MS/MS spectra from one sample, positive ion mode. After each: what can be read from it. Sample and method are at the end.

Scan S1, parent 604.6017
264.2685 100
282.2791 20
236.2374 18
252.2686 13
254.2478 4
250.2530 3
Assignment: Head-group and chain ions give ceramide: Cer 18:1;O2/22:0, C40H79NO3, [M+H-H2O]+. Double-bond positions are not determined. RT = 1466 s.
Annotated peaks: 236.2374 = C16H30N+; 252.2686 = C17H34N+; 264.2685 = C18H34N+; 282.2791 = C18H36NO+

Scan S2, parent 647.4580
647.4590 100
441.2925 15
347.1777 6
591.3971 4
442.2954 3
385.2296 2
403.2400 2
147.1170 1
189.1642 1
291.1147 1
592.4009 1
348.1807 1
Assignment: No confident match or formula. RT = 1468 s

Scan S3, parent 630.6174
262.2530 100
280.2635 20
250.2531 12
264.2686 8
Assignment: Ion formula C42H80NO2+; adduct and structure open. Estimated probability 1.00. RT = 1473 s.
Annotated peaks: 250.2531 = C17H32N+; 262.2530 = C18H32N+; 264.2686 = C18H34N+; 280.2635 = C18H34NO+

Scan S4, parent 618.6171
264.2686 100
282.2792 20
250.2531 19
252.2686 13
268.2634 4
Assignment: Fragments are those of a ceramide. Mass fits Cer 18:1;O2/23:0, C41H81NO3, as [M+H-H2O]+. RT = 1490 s.
Annotated peaks: 250.2531 = C17H32N+; 252.2686 = C17H34N+; 264.2686 = C18H34N+; 282.2792 = C18H36NO+

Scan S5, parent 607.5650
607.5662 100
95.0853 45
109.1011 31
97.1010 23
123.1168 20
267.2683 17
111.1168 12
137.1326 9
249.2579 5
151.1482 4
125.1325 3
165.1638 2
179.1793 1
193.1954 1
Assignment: Ion formula C39H75O4+; adduct and structure open. Estimated probability 1.00. RT = 1497 s.
Annotated peaks: 95.0853 = C7H11+; 97.1010 = C7H13+; 109.1011 = C8H13+; 111.1168 = C8H15+; 123.1168 = C9H15+; 125.1325 = C9H17+; 137.1326 = C10H17+; 151.1482 = C11H19+; 165.1638 = C12H21+; 249.2579 = C18H33+; 267.2683 = C18H35O+; 607.5662 = precursor

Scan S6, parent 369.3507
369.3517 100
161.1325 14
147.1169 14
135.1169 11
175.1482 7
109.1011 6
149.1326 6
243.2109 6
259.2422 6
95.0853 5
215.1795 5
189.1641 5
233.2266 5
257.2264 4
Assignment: Ion formula C27H45+; adduct and structure open. Estimated probability 1.00. RT = 1508 s.
Annotated peaks: 95.0853 = C7H11+; 109.1011 = C8H13+; 135.1169 = C10H15+; 147.1169 = C11H15+; 149.1326 = C11H17+; 161.1325 = C12H17+; 175.1482 = C13H19+; 189.1641 = C14H21+; 215.1795 = C16H23+; 233.2266 = C17H29+; 243.2109 = C18H27+; 257.2264 = C19H29+; 259.2422 = C19H31+; 369.3517 = precursor

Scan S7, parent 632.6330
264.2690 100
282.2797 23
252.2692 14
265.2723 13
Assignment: Ion formula C42H82NO2+; adduct and structure open. Likely class: Sphingolipids. Estimated probability 1.00. RT = 1511 s.
Annotated peaks: 252.2692 = C17H34N+; 264.2690 = C18H34N+; 282.2797 = C18H36NO+

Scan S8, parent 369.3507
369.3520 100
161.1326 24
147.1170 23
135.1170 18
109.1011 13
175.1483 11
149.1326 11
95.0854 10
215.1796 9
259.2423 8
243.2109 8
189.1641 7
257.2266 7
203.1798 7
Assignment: Ion formula C27H45+; adduct and structure open. Likely class: Steroids and steroid derivatives. Estimated probability 1.00. RT = 1521 s.
Annotated peaks: 95.0854 = C7H11+; 109.1011 = C8H13+; 135.1170 = C10H15+; 147.1170 = C11H15+; 149.1326 = C11H17+; 161.1326 = C12H17+; 175.1483 = C13H19+; 189.1641 = C14H21+; 203.1798 = C15H23+; 215.1796 = C16H23+; 243.2109 = C18H27+; 257.2266 = C19H29+; 259.2423 = C19H31+; 369.3520 = precursor

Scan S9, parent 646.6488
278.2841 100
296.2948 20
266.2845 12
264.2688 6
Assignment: Ion formula C43H84NO2+; adduct and structure open. Estimated probability 0.99. RT = 1526 s.
Annotated peaks: 264.2688 = C18H34N+; 266.2845 = C18H36N+; 278.2841 = C19H36N+; 296.2948 = C19H38NO+

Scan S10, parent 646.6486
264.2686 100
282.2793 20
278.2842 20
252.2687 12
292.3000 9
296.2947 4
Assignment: ceramide; Cer 18:1;O2/25:0; C43H85NO3; [M+H-H2O]+. RT = 1536 s.
Annotated peaks: 252.2687 = C17H34N+; 264.2686 = C18H34N+; 278.2842 = C19H36N+; 282.2793 = C18H36NO+; 292.3000 = C20H38N+; 296.2947 = C19H38NO+

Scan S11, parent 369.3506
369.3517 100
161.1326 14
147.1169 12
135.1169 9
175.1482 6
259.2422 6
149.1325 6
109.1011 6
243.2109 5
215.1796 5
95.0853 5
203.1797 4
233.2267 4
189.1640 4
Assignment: Ion formula C27H45+; adduct and structure open. May be an in-source fragment. Estimated probability 1.00. RT = 1538 s.
Annotated peaks: 95.0853 = C7H11+; 109.1011 = C8H13+; 135.1169 = C10H15+; 147.1169 = C11H15+; 149.1325 = C11H17+; 161.1326 = C12H17+; 175.1482 = C13H19+; 189.1640 = C14H21+; 203.1797 = C15H23+; 215.1796 = C16H23+; 233.2267 = C17H29+; 243.2109 = C18H27+; 259.2422 = C19H31+; 369.3517 = precursor

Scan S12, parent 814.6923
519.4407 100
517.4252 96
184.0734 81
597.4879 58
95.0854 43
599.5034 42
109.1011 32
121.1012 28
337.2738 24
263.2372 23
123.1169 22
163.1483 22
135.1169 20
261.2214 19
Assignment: [M+NH4]+ of TG 48:5, C51H88O6 (rule-based lipid annotation). Sum composition; the individual chains are not resolved. RT = 1540 s.
Annotated peaks: 95.0854 = C7H11+; 109.1011 = C8H13+; 121.1012 = C9H13+; 123.1169 = C9H15+; 135.1169 = C10H15+; 163.1483 = C12H19+; 261.2214 = C18H29O+; 263.2372 = C18H31O+; 337.2738 = C21H37O3+; 517.4252 = C33H57O4+; 519.4407 = C33H59O4+; 597.4879 = C39H65O4+; 599.5034 = C39H67O4+

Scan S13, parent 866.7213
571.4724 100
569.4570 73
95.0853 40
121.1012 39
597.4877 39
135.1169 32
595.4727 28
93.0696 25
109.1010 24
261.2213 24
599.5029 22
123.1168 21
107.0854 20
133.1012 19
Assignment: triacylglycerol; TG 52:7; C55H92O6; [M+NH4]+. Sum composition; the individual chains are not resolved. RT = 1549 s.
Annotated peaks: 93.0696 = C7H9+; 95.0853 = C7H11+; 107.0854 = C8H11+; 109.1010 = C8H13+; 121.1012 = C9H13+; 123.1168 = C9H15+; 133.1012 = C10H13+; 135.1169 = C10H15+; 261.2213 = C18H29O+; 569.4570 = C37H61O4+; 571.4724 = C37H63O4+; 595.4727 = C39H63O4+; 597.4877 = C39H65O4+; 599.5029 = C39H67O4+

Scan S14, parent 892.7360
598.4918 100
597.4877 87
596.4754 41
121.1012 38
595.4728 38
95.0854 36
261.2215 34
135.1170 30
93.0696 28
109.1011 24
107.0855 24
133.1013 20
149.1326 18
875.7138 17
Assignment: triacylglycerol; TG 54:8; C57H94O6; [M+NH4]+. Only the total of carbons and double bonds is known. RT = 1550 s.
Annotated peaks: 93.0696 = C7H9+; 95.0854 = C7H11+; 107.0855 = C8H11+; 109.1011 = C8H13+; 121.1012 = C9H13+; 133.1013 = C10H13+; 135.1170 = C10H15+; 149.1326 = C11H17+; 261.2215 = C18H29O+; 595.4728 = C39H63O4+; 597.4877 = C39H65O4+; 875.7138 = C57H95O6+

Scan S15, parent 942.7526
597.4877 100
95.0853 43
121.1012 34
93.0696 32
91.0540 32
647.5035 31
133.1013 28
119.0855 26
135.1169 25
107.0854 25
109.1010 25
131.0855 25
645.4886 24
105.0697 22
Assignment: triacylglycerol; TG 58:11; C61H96O6; [M+NH4]+. RT = 1555 s.
Annotated peaks: 91.0540 = C7H7+; 93.0696 = C7H9+; 95.0853 = C7H11+; 105.0697 = C8H9+; 107.0854 = C8H11+; 109.1010 = C8H13+; 119.0855 = C9H11+; 121.1012 = C9H13+; 131.0855 = C10H11+; 133.1013 = C10H13+; 135.1169 = C10H15+; 597.4877 = C39H65O4+; 645.4886 = C43H65O4+; 647.5035 = C43H67O4+

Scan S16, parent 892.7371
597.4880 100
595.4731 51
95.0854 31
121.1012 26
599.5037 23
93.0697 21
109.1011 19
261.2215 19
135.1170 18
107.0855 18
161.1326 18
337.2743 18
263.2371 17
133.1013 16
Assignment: [M+NH4]+ of TG 54:8, C57H94O6 (rule-based lipid annotation). Only the total of carbons and double bonds is known. RT = 1558 s.
Annotated peaks: 93.0697 = C7H9+; 95.0854 = C7H11+; 107.0855 = C8H11+; 109.1011 = C8H13+; 121.1012 = C9H13+; 133.1013 = C10H13+; 135.1170 = C10H15+; 161.1326 = C12H17+; 261.2215 = C18H29O+; 263.2371 = C18H31O+; 337.2743 = C21H37O3+; 595.4731 = C39H63O4+; 597.4880 = C39H65O4+; 599.5037 = C39H67O4+

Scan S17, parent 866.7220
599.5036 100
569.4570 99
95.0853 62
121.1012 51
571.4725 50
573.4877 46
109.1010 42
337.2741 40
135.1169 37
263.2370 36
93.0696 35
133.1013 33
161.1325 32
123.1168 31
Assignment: triacylglycerol; TG 52:7; C55H92O6; [M+NH4]+. Sum composition; the individual chains are not resolved. RT = 1560 s.
Annotated peaks: 93.0696 = C7H9+; 95.0853 = C7H11+; 109.1010 = C8H13+; 121.1012 = C9H13+; 123.1168 = C9H15+; 133.1013 = C10H13+; 135.1169 = C10H15+; 161.1325 = C12H17+; 263.2370 = C18H31O+; 337.2741 = C21H37O3+; 569.4570 = C37H61O4+; 571.4725 = C37H63O4+; 573.4877 = C37H65O4+; 599.5036 = C39H67O4+

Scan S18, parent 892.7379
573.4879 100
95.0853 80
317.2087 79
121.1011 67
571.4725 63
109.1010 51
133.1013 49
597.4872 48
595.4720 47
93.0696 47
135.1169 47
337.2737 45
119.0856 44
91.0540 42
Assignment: Level 3: TG 54:8 | C57H94O6 | [M+NH4]+. RT = 1569 s.
Annotated peaks: 91.0540 = C7H7+; 93.0696 = C7H9+; 95.0853 = C7H11+; 109.1010 = C8H13+; 119.0856 = C9H11+; 121.1011 = C9H13+; 133.1013 = C10H13+; 135.1169 = C10H15+; 337.2737 = C21H37O3+; 571.4725 = C37H63O4+; 573.4879 = C37H65O4+; 595.4720 = C39H63O4+; 597.4872 = C39H65O4+

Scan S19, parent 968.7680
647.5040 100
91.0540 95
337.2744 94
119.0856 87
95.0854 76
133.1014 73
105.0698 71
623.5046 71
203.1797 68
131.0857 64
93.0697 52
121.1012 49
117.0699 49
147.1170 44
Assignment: Lipid: TG 60:12 (C63H98O6, [M+NH4]+). RT = 1572 s.
Annotated peaks: 91.0540 = C7H7+; 93.0697 = C7H9+; 95.0854 = C7H11+; 105.0698 = C8H9+; 117.0699 = C9H9+; 119.0856 = C9H11+; 121.1012 = C9H13+; 131.0857 = C10H11+; 133.1014 = C10H13+; 147.1170 = C11H15+; 203.1797 = C15H23+; 337.2744 = C21H37O3+; 623.5046 = C41H67O4+; 647.5040 = C43H67O4+

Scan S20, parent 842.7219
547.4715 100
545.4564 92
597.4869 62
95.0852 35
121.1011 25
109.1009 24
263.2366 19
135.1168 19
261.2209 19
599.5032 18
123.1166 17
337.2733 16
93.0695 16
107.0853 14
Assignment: [M+NH4]+ of TG 50:5, C53H92O6 (rule-based lipid annotation). Only the total of carbons and double bonds is known. RT = 1577 s.
Annotated peaks: 93.0695 = C7H9+; 95.0852 = C7H11+; 107.0853 = C8H11+; 109.1009 = C8H13+; 121.1011 = C9H13+; 123.1166 = C9H15+; 135.1168 = C10H15+; 261.2209 = C18H29O+; 263.2366 = C18H31O+; 337.2733 = C21H37O3+; 545.4564 = C35H61O4+; 547.4715 = C35H63O4+; 597.4869 = C39H65O4+; 599.5032 = C39H67O4+

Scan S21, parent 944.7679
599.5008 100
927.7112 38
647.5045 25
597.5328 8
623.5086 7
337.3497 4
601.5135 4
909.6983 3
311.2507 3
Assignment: [M+NH4]+ of TG 58:10, C61H98O6 (rule-based lipid annotation). Sum composition; the individual chains are not resolved. RT = 1582 s.
Annotated peaks: 599.5008 = C39H67O4+; 647.5045 = C43H67O4+

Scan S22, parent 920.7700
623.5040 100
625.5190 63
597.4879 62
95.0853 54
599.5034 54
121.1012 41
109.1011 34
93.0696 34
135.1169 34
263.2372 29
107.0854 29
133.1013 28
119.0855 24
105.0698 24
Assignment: triacylglycerol; TG 56:8; C59H98O6; [M+NH4]+. Only the total of carbons and double bonds is known. RT = 1587 s.
Annotated peaks: 93.0696 = C7H9+; 95.0853 = C7H11+; 105.0698 = C8H9+; 107.0854 = C8H11+; 109.1011 = C8H13+; 119.0855 = C9H11+; 121.1012 = C9H13+; 133.1013 = C10H13+; 135.1169 = C10H15+; 263.2372 = C18H31O+; 597.4879 = C39H65O4+; 599.5034 = C39H67O4+; 623.5040 = C41H67O4+; 625.5190 = C41H69O4+

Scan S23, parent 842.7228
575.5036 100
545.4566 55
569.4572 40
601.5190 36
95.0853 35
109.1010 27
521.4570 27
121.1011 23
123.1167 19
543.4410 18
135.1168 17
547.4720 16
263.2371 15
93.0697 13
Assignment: triacylglycerol; TG 50:5; C53H92O6; [M+NH4]+. Only the total of carbons and double bonds is known. RT = 1589 s.
Annotated peaks: 93.0697 = C7H9+; 95.0853 = C7H11+; 109.1010 = C8H13+; 121.1011 = C9H13+; 123.1167 = C9H15+; 135.1168 = C10H15+; 263.2371 = C18H31O+; 521.4570 = C33H61O4+; 543.4410 = C35H59O4+; 545.4566 = C35H61O4+; 547.4720 = C35H63O4+; 569.4572 = C37H61O4+; 575.5036 = C37H67O4+; 601.5190 = C39H69O4+

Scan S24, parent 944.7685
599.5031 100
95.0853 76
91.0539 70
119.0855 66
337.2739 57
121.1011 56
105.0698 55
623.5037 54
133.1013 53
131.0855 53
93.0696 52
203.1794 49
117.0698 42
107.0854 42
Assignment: Lipid: TG 58:10 (C61H98O6, [M+NH4]+). Only the total of carbons and double bonds is known. RT = 1592 s.
Annotated peaks: 91.0539 = C7H7+; 93.0696 = C7H9+; 95.0853 = C7H11+; 105.0698 = C8H9+; 107.0854 = C8H11+; 117.0698 = C9H9+; 119.0855 = C9H11+; 121.1011 = C9H13+; 131.0855 = C10H11+; 133.1013 = C10H13+; 203.1794 = C15H23+; 337.2739 = C21H37O3+; 599.5031 = C39H67O4+; 623.5037 = C41H67O4+

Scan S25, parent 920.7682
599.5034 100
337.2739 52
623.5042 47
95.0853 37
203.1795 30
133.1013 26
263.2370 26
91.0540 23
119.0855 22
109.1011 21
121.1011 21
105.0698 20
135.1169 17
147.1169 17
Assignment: Lipid: TG 56:8 (C59H98O6, [M+NH4]+). Only the total of carbons and double bonds is known. RT = 1593 s.
Annotated peaks: 91.0540 = C7H7+; 95.0853 = C7H11+; 105.0698 = C8H9+; 109.1011 = C8H13+; 119.0855 = C9H11+; 121.1011 = C9H13+; 133.1013 = C10H13+; 135.1169 = C10H15+; 147.1169 = C11H15+; 203.1795 = C15H23+; 263.2370 = C18H31O+; 337.2739 = C21H37O3+; 599.5034 = C39H67O4+; 623.5042 = C41H67O4+

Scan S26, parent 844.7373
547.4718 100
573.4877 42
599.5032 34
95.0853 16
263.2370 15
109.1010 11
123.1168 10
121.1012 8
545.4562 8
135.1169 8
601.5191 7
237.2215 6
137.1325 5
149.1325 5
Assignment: Lipid: TG 50:4 (C53H94O6, [M+NH4]+). RT = 1596 s.
Annotated peaks: 95.0853 = C7H11+; 109.1010 = C8H13+; 121.1012 = C9H13+; 123.1168 = C9H15+; 135.1169 = C10H15+; 137.1325 = C10H17+; 149.1325 = C11H17+; 237.2215 = C16H29O+; 263.2370 = C18H31O+; 545.4562 = C35H61O4+; 547.4718 = C35H63O4+; 573.4877 = C37H65O4+; 599.5032 = C39H67O4+; 601.5191 = C39H69O4+

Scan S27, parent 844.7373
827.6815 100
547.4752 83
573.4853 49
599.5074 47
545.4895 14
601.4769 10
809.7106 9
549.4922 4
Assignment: Level 3: TG 50:4 | C53H94O6 | [M+NH4]+. RT = 1596 s.
Annotated peaks: 573.4853 = C37H65O4+

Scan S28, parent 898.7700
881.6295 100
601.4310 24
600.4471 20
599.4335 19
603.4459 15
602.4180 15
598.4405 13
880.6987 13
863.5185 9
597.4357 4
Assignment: No annotation. RT = 1612 s

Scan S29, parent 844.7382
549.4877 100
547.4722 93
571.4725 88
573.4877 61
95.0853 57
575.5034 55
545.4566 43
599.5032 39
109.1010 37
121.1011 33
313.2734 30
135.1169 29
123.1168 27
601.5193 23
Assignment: Level 3: TG 50:4 | C53H94O6 | [M+NH4]+. RT = 1614 s.
Annotated peaks: 95.0853 = C7H11+; 109.1010 = C8H13+; 121.1011 = C9H13+; 123.1168 = C9H15+; 135.1169 = C10H15+; 313.2734 = C19H37O3+; 545.4566 = C35H61O4+; 547.4722 = C35H63O4+; 549.4877 = C35H65O4+; 571.4725 = C37H63O4+; 573.4877 = C37H65O4+; 575.5034 = C37H67O4+; 599.5032 = C39H67O4+; 601.5193 = C39H69O4+

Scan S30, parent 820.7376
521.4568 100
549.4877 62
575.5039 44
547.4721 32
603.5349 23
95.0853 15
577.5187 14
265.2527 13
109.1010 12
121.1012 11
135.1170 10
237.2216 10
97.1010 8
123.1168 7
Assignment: [M+NH4]+ of TG 48:2, C51H94O6 (rule-based lipid annotation). Sum composition; the individual chains are not resolved. RT = 1622 s.
Annotated peaks: 95.0853 = C7H11+; 97.1010 = C7H13+; 109.1010 = C8H13+; 121.1012 = C9H13+; 123.1168 = C9H15+; 135.1170 = C10H15+; 237.2216 = C16H29O+; 265.2527 = C18H33O+; 521.4568 = C33H61O4+; 547.4721 = C35H63O4+; 549.4877 = C35H65O4+; 575.5039 = C37H67O4+; 577.5187 = C37H69O4+; 603.5349 = C39H71O4+

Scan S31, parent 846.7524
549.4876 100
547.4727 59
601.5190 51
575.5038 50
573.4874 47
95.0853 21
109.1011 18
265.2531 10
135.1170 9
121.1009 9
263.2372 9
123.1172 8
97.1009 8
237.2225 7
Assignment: Level 3: TG 50:3 | C53H96O6 | [M+NH4]+. Only the total of carbons and double bonds is known. RT = 1625 s.
Annotated peaks: 95.0853 = C7H11+; 97.1009 = C7H13+; 109.1011 = C8H13+; 121.1009 = C9H13+; 123.1172 = C9H15+; 135.1170 = C10H15+; 263.2372 = C18H31O+; 265.2531 = C18H33O+; 547.4727 = C35H63O4+; 549.4876 = C35H65O4+; 573.4874 = C37H65O4+; 575.5038 = C37H67O4+; 601.5190 = C39H69O4+

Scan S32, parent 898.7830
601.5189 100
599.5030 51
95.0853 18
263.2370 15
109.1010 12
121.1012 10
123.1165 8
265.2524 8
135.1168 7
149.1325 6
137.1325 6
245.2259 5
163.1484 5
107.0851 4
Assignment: Lipid: TG 54:5 (C57H100O6, [M+NH4]+). Sum composition; the individual chains are not resolved. RT = 1629 s.
Annotated peaks: 95.0853 = C7H11+; 107.0851 = C8H11+; 109.1010 = C8H13+; 121.1012 = C9H13+; 123.1165 = C9H15+; 135.1168 = C10H15+; 137.1325 = C10H17+; 149.1325 = C11H17+; 163.1484 = C12H19+; 245.2259 = C18H29+; 263.2370 = C18H31O+; 265.2524 = C18H33O+; 599.5030 = C39H67O4+; 601.5189 = C39H69O4+

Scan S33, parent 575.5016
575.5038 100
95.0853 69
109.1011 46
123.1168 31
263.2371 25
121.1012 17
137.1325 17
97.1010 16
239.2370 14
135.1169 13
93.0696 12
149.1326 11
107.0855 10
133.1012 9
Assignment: Ion formula C37H67O4+; adduct and structure open. Estimated probability 0.99. RT = 1631 s.
Annotated peaks: 93.0696 = C7H9+; 95.0853 = C7H11+; 97.1010 = C7H13+; 107.0855 = C8H11+; 109.1011 = C8H13+; 121.1012 = C9H13+; 123.1168 = C9H15+; 133.1012 = C10H13+; 135.1169 = C10H15+; 137.1325 = C10H17+; 149.1326 = C11H17+; 239.2370 = C16H31O+; 263.2371 = C18H31O+; 575.5038 = precursor

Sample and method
Organism: Homo sapiens
Acquired on: LTQ Velos ETD
Preparation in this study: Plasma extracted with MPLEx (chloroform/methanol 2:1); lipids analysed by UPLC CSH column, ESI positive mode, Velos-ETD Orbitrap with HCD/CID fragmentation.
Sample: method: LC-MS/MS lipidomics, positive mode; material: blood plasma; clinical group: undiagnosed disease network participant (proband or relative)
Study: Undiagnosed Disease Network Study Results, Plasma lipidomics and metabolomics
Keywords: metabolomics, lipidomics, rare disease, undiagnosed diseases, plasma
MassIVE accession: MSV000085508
